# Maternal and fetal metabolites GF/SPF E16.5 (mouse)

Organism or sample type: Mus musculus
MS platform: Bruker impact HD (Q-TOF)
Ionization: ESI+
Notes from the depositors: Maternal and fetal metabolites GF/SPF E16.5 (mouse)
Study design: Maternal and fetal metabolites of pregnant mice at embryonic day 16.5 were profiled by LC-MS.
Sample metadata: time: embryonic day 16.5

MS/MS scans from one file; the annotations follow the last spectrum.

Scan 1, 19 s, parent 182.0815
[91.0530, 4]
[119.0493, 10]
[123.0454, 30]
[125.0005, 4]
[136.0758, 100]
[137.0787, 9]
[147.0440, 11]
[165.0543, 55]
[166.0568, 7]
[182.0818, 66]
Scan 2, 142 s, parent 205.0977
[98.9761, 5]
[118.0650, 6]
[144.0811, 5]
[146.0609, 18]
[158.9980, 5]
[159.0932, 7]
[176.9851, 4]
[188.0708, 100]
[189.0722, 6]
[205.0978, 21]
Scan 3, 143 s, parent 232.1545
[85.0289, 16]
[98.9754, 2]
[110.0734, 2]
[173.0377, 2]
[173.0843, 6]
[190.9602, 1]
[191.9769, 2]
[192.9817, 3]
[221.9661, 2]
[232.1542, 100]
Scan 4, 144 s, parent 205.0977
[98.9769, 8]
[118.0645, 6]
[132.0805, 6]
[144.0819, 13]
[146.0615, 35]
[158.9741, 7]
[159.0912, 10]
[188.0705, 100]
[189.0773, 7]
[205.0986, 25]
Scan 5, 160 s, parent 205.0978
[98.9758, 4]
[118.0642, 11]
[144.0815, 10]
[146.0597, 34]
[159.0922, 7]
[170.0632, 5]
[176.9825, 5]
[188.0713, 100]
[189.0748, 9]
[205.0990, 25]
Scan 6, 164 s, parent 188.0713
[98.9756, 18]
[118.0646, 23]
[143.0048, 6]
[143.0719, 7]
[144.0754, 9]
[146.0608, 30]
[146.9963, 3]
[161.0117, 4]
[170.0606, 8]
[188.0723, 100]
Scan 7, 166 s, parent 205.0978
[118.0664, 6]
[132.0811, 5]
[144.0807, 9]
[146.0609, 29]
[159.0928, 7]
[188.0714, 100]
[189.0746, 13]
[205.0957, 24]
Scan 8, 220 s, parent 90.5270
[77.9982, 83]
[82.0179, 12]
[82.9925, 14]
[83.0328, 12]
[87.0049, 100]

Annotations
1 (182.0815): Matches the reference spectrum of Tyrosine. Formula C9H11NO3, ion [M+H]+, structure NC(Cc1ccc(O)cc1)C(=O)O.
2 (205.0977): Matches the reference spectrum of Tryptophan. Formula C11H12N2O2, ion [M+H]+, structure NC(Cc1c[nH]c2ccccc12)C(=O)O. Ambiguous: O=C(O)CNCc1c[nH]c2ccccc12 fits too.
3 (232.1545): The ion is C11H22NO4+.
4 (205.0977): [M+H]+ of Tryptophan (C11H12N2O2); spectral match. NC(Cc1c[nH]c2ccccc12)C(=O)O Alternative with the same formula: O=C(O)CNCc1c[nH]c2ccccc12.
5 (205.0978): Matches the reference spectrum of Tryptophan. Formula C11H12N2O2, ion [M+H]+, structure NC(Cc1c[nH]c2ccccc12)C(=O)O. Alternative with the same formula: O=C(O)CNCc1c[nH]c2ccccc12.
6 (188.0713): The ion is C11H10NO2+.
7 (205.0978): Tryptophan, C11H12N2O2, [M+H]+, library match (level 2). SMILES NC(Cc1c[nH]c2ccccc12)C(=O)O Ambiguous: O=C(O)CNCc1c[nH]c2ccccc12 fits too.
8 (90.5270): Unknown.
